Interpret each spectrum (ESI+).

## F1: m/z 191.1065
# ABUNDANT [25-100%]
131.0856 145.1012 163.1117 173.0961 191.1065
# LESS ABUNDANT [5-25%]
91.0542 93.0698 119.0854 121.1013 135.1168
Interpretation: Ion formula C12H15O2+; adduct and structure open. tR 3.5 min.
Peak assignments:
  91.0542 C7H7+
  93.0698 C7H9+ loss of C5H6O2
  119.0854 C9H11+ loss of C3H4O2
  121.1013 C9H13+ loss of C3H2O2
  131.0856 C10H11+ loss of C2H4O2
  135.1168 C10H15+ loss of C2O2
  145.1012 C11H13+ loss of CH2O2
  163.1117 C11H15O+ loss of CO
  173.0961 C12H13O+ loss of H2O
  191.1065 C12H15O2+ precursor
Structure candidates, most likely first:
  0.09 CCC=Cc1oc(O)c2c1CCC=C2 as [M+H]+
  0.05 O=C1CC2CCC(=O)C2CC=CCCO1 as [M+H-H2O]+
  0.04 O=C(O)CCCCCCC1=CC=CC1=O as [M+H-H2O]+ (in silico)
  0.82 none of these

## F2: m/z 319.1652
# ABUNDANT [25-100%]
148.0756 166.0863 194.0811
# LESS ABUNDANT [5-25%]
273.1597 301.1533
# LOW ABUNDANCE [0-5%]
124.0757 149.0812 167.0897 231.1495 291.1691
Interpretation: Likely formula C17H22N2O4 ([M+H]+, ion C17H23N2O4+). tR 3.5 min.
Peak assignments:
  124.0757 C7H10NO+
  148.0756 C9H10NO+
  166.0863 C9H12NO2+
  194.0811 C10H12NO3+
  231.1495 C14H19N2O+ loss of C3H4O3
  273.1597 C16H21N2O2+ loss of CH2O2
  301.1533 C17H21N2O3+ loss of H2O

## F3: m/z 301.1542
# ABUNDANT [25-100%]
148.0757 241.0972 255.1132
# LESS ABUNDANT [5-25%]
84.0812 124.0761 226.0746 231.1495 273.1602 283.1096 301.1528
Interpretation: Ion formula C17H21N2O3+; adduct and structure open. Another ion of the same compound would help confirm this. tR 3.5 min.
Peak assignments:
  84.0812 C5H10N+
  124.0761 C7H10NO+
  148.0757 C9H10NO+
  226.0746 C13H10N2O2+•
  231.1495 C14H19N2O+ loss of C3H2O2
  241.0972 C14H13N2O2+ loss of C3H8O
  255.1132 C15H15N2O2+ loss of C2H6O
  273.1602 C16H21N2O2+ loss of CO
  301.1528 C17H21N2O3+ precursor

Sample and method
Organism: Mus musculus
Acquired on: Q Exactive
Material: stool
Extract: methanol-water (1:1)
Treatment: BBS (control)
Sleep: ad libitum
Latitude and longitude as deposited: 42.06 N, 87.67 W
Time: surgery
Method: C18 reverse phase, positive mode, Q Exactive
Strain: C57BL/6N
Title: ONR Primary - Stool
